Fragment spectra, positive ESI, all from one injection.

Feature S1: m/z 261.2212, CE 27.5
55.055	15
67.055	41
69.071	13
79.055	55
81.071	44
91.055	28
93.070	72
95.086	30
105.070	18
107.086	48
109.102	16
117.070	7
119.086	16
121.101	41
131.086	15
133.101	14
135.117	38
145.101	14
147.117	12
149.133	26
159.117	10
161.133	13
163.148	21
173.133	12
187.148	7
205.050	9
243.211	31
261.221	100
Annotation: The ion is C18H29O+. Estimated probability 1.00.
Peaks: m/z 55.055 C4H7+; m/z 67.055 C5H7+; m/z 69.071 C5H9+; m/z 79.055 C6H7+; m/z 81.071 C6H9+; m/z 91.055 C7H7+; m/z 93.070 C7H9+; m/z 95.086 C7H11+; m/z 105.070 C8H9+; m/z 107.086 C8H11+; m/z 109.102 C8H13+; m/z 117.070 C9H9+; m/z 119.086 C9H11+; m/z 121.101 C9H13+; m/z 131.086 C10H11+; m/z 133.101 C10H13+; m/z 135.117 C10H15+; m/z 145.101 C11H13+; m/z 147.117 C11H15+; m/z 149.133 C11H17+; m/z 159.117 C12H15+; m/z 161.133 C12H17+; m/z 163.148 C12H19+; m/z 173.133 C13H17+; m/z 187.148 C14H19+; m/z 243.211 C18H27+; m/z 261.221 precursor

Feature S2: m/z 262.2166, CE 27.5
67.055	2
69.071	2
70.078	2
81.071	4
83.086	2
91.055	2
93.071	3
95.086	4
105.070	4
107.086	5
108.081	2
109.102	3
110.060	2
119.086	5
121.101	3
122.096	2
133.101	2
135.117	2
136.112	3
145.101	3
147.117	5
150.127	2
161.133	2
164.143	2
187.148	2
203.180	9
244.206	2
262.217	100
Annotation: The ion is C17H28NO+. Estimated probability 0.99.
Peaks: m/z 67.055 C5H7+; m/z 69.071 C5H9+; m/z 81.071 C6H9+; m/z 83.086 C6H11+; m/z 91.055 C7H7+; m/z 93.071 C7H9+; m/z 95.086 C7H11+; m/z 105.070 C8H9+; m/z 107.086 C8H11+; m/z 108.081 C7H10N+; m/z 109.102 C8H13+; m/z 110.060 C6H8NO+; m/z 119.086 C9H11+; m/z 121.101 C9H13+; m/z 122.096 C8H12N+; m/z 133.101 C10H13+; m/z 135.117 C10H15+; m/z 136.112 C9H14N+; m/z 145.101 C11H13+; m/z 147.117 C11H15+; m/z 150.127 C10H16N+; m/z 161.133 C12H17+; m/z 164.143 C11H18N+; m/z 187.148 C14H19+; m/z 203.180 C15H23+; m/z 244.206 C17H26N+; m/z 262.217 precursor

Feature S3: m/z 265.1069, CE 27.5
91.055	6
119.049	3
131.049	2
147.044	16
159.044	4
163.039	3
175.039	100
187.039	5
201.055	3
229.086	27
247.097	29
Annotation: Level 3: related to the [M+H]+ ion of Meranzin, COc1ccc2ccc(=O)oc2c1CC(O)C(C)(C)O, with -CH2 (-14.0157 Da). 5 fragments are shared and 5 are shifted. Formula C14H16O5, [M+H]+. The scaffold is a hypothesis.
Peaks: m/z 119.049 C8H7O+; m/z 131.049 C9H7O+; m/z 147.044 C9H7O2+; m/z 159.044 C10H7O2+; m/z 163.039 C9H7O3+; m/z 175.039 C10H7O3+; m/z 187.039 C11H7O3+; m/z 201.055 C12H9O3+; m/z 229.086 C14H13O3+

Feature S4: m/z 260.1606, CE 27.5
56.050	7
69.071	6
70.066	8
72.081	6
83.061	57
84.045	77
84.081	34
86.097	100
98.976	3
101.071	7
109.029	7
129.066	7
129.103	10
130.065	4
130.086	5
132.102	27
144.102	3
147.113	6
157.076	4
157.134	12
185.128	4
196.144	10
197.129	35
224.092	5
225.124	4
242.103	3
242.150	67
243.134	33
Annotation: Ion C11H22N3O4+, likely [M+H]+ of C11H21N3O4; structure open. Estimated probability 0.95.
Peaks: m/z 56.050 C3H6N+; m/z 69.071 C5H9+; m/z 70.066 C4H8N+; m/z 72.081 C4H10N+; m/z 83.061 C4H7N2+; m/z 84.045 C4H6NO+; m/z 84.081 C5H10N+; m/z 86.097 C5H12N+; m/z 101.071 C4H9N2O+; m/z 109.029 C6H5O2+; m/z 129.066 C5H9N2O2+; m/z 129.103 C6H13N2O+; m/z 130.065 C9H8N+; m/z 130.086 C6H12NO2+; m/z 132.102 C6H14NO2+; m/z 147.113 C6H15N2O2+; m/z 157.076 C10H9N2+; m/z 157.134 C8H17N2O+; m/z 196.144 C10H18N3O+; m/z 197.129 C10H17N2O2+; m/z 242.150 C11H20N3O3+; m/z 243.134 C11H19N2O4+
Possible structures for C11H21N3O4 [M+H]+ (probability): Gln-Ile, CCC(C)C(NC(=O)C(N)CCC(N)=O)C(=O)O, p=0.10; Gln-Leu, CC(C)CC(NC(=O)C(N)CCC(N)=O)C(=O)O, p=0.06; other, p=0.84

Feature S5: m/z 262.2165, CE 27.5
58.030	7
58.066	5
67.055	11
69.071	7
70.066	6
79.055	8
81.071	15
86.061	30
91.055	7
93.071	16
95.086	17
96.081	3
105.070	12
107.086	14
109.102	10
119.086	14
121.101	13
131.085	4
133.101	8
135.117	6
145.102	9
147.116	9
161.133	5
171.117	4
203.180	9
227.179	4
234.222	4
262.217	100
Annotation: The ion is C17H28NO+. Estimated probability 0.92.
Peaks: m/z 58.030 C2H4NO+; m/z 58.066 C3H8N+; m/z 67.055 C5H7+; m/z 69.071 C5H9+; m/z 70.066 C4H8N+; m/z 79.055 C6H7+; m/z 81.071 C6H9+; m/z 86.061 C4H8NO+; m/z 91.055 C7H7+; m/z 93.071 C7H9+; m/z 95.086 C7H11+; m/z 96.081 C6H10N+; m/z 105.070 C8H9+; m/z 107.086 C8H11+; m/z 109.102 C8H13+; m/z 119.086 C9H11+; m/z 121.101 C9H13+; m/z 131.085 C10H11+; m/z 133.101 C10H13+; m/z 135.117 C10H15+; m/z 145.102 C11H13+; m/z 147.116 C11H15+; m/z 161.133 C12H17+; m/z 203.180 C15H23+; m/z 227.179 C17H23+; m/z 234.222 C16H28N+; m/z 262.217 precursor

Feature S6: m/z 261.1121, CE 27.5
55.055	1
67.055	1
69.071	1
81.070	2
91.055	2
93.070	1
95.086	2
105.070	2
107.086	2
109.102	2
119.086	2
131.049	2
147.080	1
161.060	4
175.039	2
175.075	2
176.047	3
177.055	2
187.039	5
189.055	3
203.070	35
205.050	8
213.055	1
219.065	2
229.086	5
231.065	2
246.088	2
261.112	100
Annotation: The ion is C15H17O4+. Estimated probability 1.00.
Peaks: m/z 55.055 C4H7+; m/z 67.055 C5H7+; m/z 81.070 C6H9+; m/z 91.055 C7H7+; m/z 95.086 C7H11+; m/z 105.070 C8H9+; m/z 107.086 C8H11+; m/z 109.102 C8H13+; m/z 119.086 C9H11+; m/z 131.049 C9H7O+; m/z 147.080 C10H11O+; m/z 161.060 C10H9O2+; m/z 175.039 C10H7O3+; m/z 175.075 C11H11O2+; m/z 177.055 C10H9O3+; m/z 187.039 C11H7O3+; m/z 189.055 C11H9O3+; m/z 203.070 C12H11O3+; m/z 205.050 C11H9O4+; m/z 219.065 C12H11O4+; m/z 229.086 C14H13O3+; m/z 231.065 C13H11O4+; m/z 261.112 precursor

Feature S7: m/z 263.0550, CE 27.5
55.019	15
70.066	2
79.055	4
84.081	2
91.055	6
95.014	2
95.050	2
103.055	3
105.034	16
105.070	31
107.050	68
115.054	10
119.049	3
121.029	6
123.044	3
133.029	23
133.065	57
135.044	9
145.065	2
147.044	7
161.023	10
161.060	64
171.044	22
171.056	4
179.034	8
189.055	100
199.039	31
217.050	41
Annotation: The ion is C13H11O6+. Estimated probability 1.00.
Peaks: m/z 55.019 C3H3O+; m/z 91.055 C7H7+; m/z 105.034 C7H5O+; m/z 107.050 C7H7O+; m/z 115.054 C9H7+; m/z 121.029 C7H5O2+; m/z 133.029 C8H5O2+; m/z 133.065 C9H9O+; m/z 135.044 C8H7O2+; m/z 147.044 C9H7O2+; m/z 161.023 C9H5O3+; m/z 161.060 C10H9O2+; m/z 171.044 C11H7O2+; m/z 179.034 C9H7O4+; m/z 189.055 C11H9O3+; m/z 199.039 C12H7O3+; m/z 217.050 C12H9O4+

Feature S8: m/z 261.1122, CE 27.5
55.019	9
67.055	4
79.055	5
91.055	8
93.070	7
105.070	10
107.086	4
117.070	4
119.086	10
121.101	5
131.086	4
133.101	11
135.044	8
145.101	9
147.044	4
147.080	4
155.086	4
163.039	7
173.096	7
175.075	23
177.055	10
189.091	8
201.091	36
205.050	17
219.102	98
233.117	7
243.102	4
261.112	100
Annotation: The ion is C15H17O4+. Estimated probability 0.99.
Peaks: m/z 55.019 C3H3O+; m/z 79.055 C6H7+; m/z 91.055 C7H7+; m/z 93.070 C7H9+; m/z 105.070 C8H9+; m/z 107.086 C8H11+; m/z 119.086 C9H11+; m/z 121.101 C9H13+; m/z 131.086 C10H11+; m/z 133.101 C10H13+; m/z 135.044 C8H7O2+; m/z 145.101 C11H13+; m/z 147.044 C9H7O2+; m/z 155.086 C12H11+; m/z 163.039 C9H7O3+; m/z 173.096 C12H13O+; m/z 175.075 C11H11O2+; m/z 177.055 C10H9O3+; m/z 189.091 C12H13O2+; m/z 201.091 C13H13O2+; m/z 205.050 C11H9O4+; m/z 219.102 C13H15O3+; m/z 233.117 C14H17O3+; m/z 243.102 C15H15O3+; m/z 261.112 precursor

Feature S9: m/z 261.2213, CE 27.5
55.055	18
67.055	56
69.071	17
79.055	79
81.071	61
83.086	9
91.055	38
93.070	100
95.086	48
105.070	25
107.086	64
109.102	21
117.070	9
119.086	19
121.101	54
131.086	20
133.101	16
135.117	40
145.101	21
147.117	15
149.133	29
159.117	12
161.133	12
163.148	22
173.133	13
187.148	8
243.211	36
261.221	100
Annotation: The ion is C18H29O+. Estimated probability 1.00.
Peaks: m/z 55.055 C4H7+; m/z 67.055 C5H7+; m/z 69.071 C5H9+; m/z 79.055 C6H7+; m/z 81.071 C6H9+; m/z 83.086 C6H11+; m/z 91.055 C7H7+; m/z 93.070 C7H9+; m/z 95.086 C7H11+; m/z 105.070 C8H9+; m/z 107.086 C8H11+; m/z 109.102 C8H13+; m/z 117.070 C9H9+; m/z 119.086 C9H11+; m/z 121.101 C9H13+; m/z 131.086 C10H11+; m/z 133.101 C10H13+; m/z 135.117 C10H15+; m/z 145.101 C11H13+; m/z 147.117 C11H15+; m/z 149.133 C11H17+; m/z 159.117 C12H15+; m/z 161.133 C12H17+; m/z 163.148 C12H19+; m/z 173.133 C13H17+; m/z 187.148 C14H19+; m/z 243.211 C18H27+; m/z 261.221 precursor

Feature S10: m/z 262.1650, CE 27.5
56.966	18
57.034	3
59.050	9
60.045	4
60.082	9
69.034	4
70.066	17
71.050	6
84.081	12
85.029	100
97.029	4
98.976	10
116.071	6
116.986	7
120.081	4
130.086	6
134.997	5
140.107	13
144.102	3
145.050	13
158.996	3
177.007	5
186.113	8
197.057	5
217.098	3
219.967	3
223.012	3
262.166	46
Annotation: Fragments are those of a acylcarnitine. Mass fits CAR 5:0;O, C12H23NO5, as [M+H]+. Only the carbons, unsaturation and extra oxygens of the chain are known.
Peaks: m/z 59.050 C3H7O+; m/z 60.082 C3H10N+; m/z 69.034 C4H5O+; m/z 70.066 C4H8N+; m/z 71.050 C4H7O+; m/z 84.081 C5H10N+; m/z 85.029 C4H5O2+; m/z 116.071 C5H10NO2+; m/z 120.081 C8H10N+; m/z 130.086 C6H12NO2+; m/z 140.107 C8H14NO+; m/z 145.050 C6H9O4+; m/z 186.113 C9H16NO3+; m/z 262.166 precursor

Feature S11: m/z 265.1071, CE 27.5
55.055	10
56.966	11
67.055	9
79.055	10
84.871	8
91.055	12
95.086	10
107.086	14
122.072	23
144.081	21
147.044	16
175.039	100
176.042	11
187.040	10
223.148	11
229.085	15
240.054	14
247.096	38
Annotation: Ion C14H17O5+, likely [M+H]+ of C14H16O5; structure open. Estimated probability 0.95.
Peaks: m/z 55.055 C4H7+; m/z 67.055 C5H7+; m/z 79.055 C6H7+; m/z 91.055 C7H7+; m/z 95.086 C7H11+; m/z 107.086 C8H11+; m/z 122.072 C8H10O+•; m/z 147.044 C9H7O2+; m/z 175.039 C10H7O3+; m/z 187.040 C11H7O3+; m/z 247.096 C14H15O4+
Possible structures for C14H16O5 [M+H]+ (probability): 8-(2,3-dihydroxy-3-methylbutyl)-7-hydroxychromen-2-one, CC(C)(O)C(O)Cc1c(O)ccc2ccc(=O)oc12, p=0.30; other, p=0.70

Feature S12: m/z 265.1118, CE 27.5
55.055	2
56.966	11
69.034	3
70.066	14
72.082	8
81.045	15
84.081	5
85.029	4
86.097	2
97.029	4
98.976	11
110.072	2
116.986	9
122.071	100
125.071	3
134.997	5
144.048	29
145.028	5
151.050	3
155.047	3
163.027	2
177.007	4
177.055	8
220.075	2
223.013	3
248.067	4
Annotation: The ion is C12H17N4OS+. Class: Diazines. Estimated probability 0.99.
Peaks: m/z 70.066 C4H8N+; m/z 72.082 C4H10N+; m/z 81.045 C4H5N2+; m/z 84.081 C5H10N+; m/z 122.071 C6H8N3+; m/z 144.048 C6H10NOS+

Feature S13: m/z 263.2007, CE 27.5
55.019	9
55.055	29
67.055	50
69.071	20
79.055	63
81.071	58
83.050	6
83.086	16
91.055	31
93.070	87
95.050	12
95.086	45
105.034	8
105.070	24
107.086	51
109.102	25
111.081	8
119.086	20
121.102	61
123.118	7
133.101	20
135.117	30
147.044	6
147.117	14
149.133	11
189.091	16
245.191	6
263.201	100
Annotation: The ion is C17H27O2+. Estimated probability 1.00.
Peaks: m/z 55.019 C3H3O+; m/z 55.055 C4H7+; m/z 67.055 C5H7+; m/z 69.071 C5H9+; m/z 79.055 C6H7+; m/z 81.071 C6H9+; m/z 83.050 C5H7O+; m/z 83.086 C6H11+; m/z 91.055 C7H7+; m/z 93.070 C7H9+; m/z 95.050 C6H7O+; m/z 95.086 C7H11+; m/z 105.034 C7H5O+; m/z 105.070 C8H9+; m/z 107.086 C8H11+; m/z 109.102 C8H13+; m/z 111.081 C7H11O+; m/z 119.086 C9H11+; m/z 121.102 C9H13+; m/z 123.118 C9H15+; m/z 133.101 C10H13+; m/z 135.117 C10H15+; m/z 147.117 C11H15+; m/z 149.133 C11H17+; m/z 245.191 C17H25O+; m/z 263.201 precursor

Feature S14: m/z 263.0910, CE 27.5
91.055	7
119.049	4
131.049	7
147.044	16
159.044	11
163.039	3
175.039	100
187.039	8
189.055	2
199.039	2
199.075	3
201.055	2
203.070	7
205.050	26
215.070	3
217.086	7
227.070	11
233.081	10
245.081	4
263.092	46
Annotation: The ion is C14H15O5+. Estimated probability 1.00.
Peaks: m/z 91.055 C7H7+; m/z 119.049 C8H7O+; m/z 131.049 C9H7O+; m/z 147.044 C9H7O2+; m/z 159.044 C10H7O2+; m/z 175.039 C10H7O3+; m/z 187.039 C11H7O3+; m/z 203.070 C12H11O3+; m/z 205.050 C11H9O4+; m/z 217.086 C13H13O3+; m/z 227.070 C14H11O3+; m/z 233.081 C13H13O4+; m/z 263.092 precursor

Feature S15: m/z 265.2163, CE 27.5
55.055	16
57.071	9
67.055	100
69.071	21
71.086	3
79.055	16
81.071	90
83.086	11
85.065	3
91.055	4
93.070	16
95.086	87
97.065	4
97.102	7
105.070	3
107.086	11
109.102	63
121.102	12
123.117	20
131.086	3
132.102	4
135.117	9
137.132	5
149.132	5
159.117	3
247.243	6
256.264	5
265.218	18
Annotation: The ion is C17H29O2+. Estimated probability 1.00.
Peaks: m/z 55.055 C4H7+; m/z 57.071 C4H9+; m/z 67.055 C5H7+; m/z 69.071 C5H9+; m/z 79.055 C6H7+; m/z 81.071 C6H9+; m/z 83.086 C6H11+; m/z 91.055 C7H7+; m/z 93.070 C7H9+; m/z 95.086 C7H11+; m/z 97.102 C7H13+; m/z 107.086 C8H11+; m/z 109.102 C8H13+; m/z 121.102 C9H13+; m/z 123.117 C9H15+; m/z 135.117 C10H15+; m/z 137.132 C10H17+; m/z 149.132 C11H17+; m/z 265.218 precursor

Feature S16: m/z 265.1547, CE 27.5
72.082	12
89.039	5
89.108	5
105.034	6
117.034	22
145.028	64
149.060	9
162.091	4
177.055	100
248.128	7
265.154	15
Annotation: Putatively Feruloylputrescine (C14H20N2O3, [M+H]+): COc1cc(C=CC(=O)NCCCCN)ccc1O No standard was run, so an isomer is possible.
Peaks: m/z 72.082 C4H10N+ (*CCCCN); m/z 89.039 C7H5+; m/z 89.108 C4H13N2+ (*NCCCCN); m/z 117.034 C8H5O+; m/z 145.028 C9H5O2+; m/z 149.060 C9H9O2+ (*C=Cc1ccc(O)c(OC)c1); m/z 177.055 C10H9O3+ feruloyl acylium; m/z 248.128 C14H18NO3+; m/z 265.154 precursor

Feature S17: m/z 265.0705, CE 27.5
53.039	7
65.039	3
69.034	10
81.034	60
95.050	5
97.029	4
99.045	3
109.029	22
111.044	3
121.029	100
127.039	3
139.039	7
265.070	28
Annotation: The ion is C13H13O6+. Estimated probability 1.00.
Peaks: m/z 53.039 C4H5+; m/z 69.034 C4H5O+; m/z 81.034 C5H5O+; m/z 95.050 C6H7O+; m/z 109.029 C6H5O2+; m/z 121.029 C7H5O2+; m/z 139.039 C7H7O3+; m/z 265.070 precursor

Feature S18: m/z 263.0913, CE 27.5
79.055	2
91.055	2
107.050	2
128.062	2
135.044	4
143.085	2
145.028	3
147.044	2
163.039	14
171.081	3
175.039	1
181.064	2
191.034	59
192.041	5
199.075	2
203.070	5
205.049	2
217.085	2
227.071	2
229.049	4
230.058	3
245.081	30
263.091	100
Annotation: Ion C14H15O5+, likely [M+H]+ of C14H14O5; structure open. Estimated probability 0.99.
Peaks: m/z 135.044 C8H7O2+; m/z 145.028 C9H5O2+; m/z 163.039 C9H7O3+; m/z 171.081 C12H11O+; m/z 191.034 C10H7O4+; m/z 203.070 C12H11O3+; m/z 229.049 C13H9O4+; m/z 245.081 C14H13O4+; m/z 263.091 precursor
Possible structures for C14H14O5 [M+H]+ (probability): Rutaretin, CC(C)(O)C1Cc2cc3ccc(=O)oc3c(O)c2O1, p=0.49; other, p=0.51

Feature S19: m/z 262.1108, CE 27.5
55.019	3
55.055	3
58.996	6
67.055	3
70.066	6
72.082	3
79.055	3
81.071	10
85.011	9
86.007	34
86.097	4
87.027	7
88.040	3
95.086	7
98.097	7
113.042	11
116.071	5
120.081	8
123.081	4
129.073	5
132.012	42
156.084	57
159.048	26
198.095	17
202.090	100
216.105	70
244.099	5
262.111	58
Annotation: Ion C11H20NO4S+, likely [M+H]+ of C11H19NO4S; structure open. Estimated probability 0.90.
Peaks: m/z 58.996 C2H3S+; m/z 70.066 C4H8N+; m/z 81.071 C6H9+; m/z 85.011 C4H5S+; m/z 86.007 C3H4NS+; m/z 87.027 C4H7S+; m/z 95.086 C7H11+; m/z 98.097 C6H12N+; m/z 113.042 C6H9S+; m/z 116.071 C5H10NO2+; m/z 120.081 C8H10N+; m/z 129.073 C7H13S+; m/z 132.012 C4H6NO2S+; m/z 156.084 C8H14NS+; m/z 159.048 C7H11O2S+; m/z 198.095 C10H16NOS+; m/z 202.090 C9H16NO2S+; m/z 216.105 C10H18NO2S+; m/z 262.111 precursor

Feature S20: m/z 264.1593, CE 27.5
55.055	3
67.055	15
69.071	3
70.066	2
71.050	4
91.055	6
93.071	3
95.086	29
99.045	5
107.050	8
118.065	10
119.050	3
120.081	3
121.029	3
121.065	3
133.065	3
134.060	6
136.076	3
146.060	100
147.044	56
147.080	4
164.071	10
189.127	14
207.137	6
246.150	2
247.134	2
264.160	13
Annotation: The ion is C15H22NO3+. Estimated probability 0.99.
Peaks: m/z 67.055 C5H7+; m/z 71.050 C4H7O+; m/z 91.055 C7H7+; m/z 95.086 C7H11+; m/z 99.045 C5H7O2+; m/z 107.050 C7H7O+; m/z 118.065 C8H8N+; m/z 134.060 C8H8NO+; m/z 146.060 C9H8NO+; m/z 147.044 C9H7O2+; m/z 147.080 C10H11O+; m/z 164.071 C9H10NO2+; m/z 189.127 C13H17O+; m/z 207.137 C13H19O2+; m/z 264.160 precursor

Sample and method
Study organism: Citrus trifoliata
Instrument: Q Exactive
Title: Reference metabolome of Citrus trifoliata, several tissues, redundant spectra removed
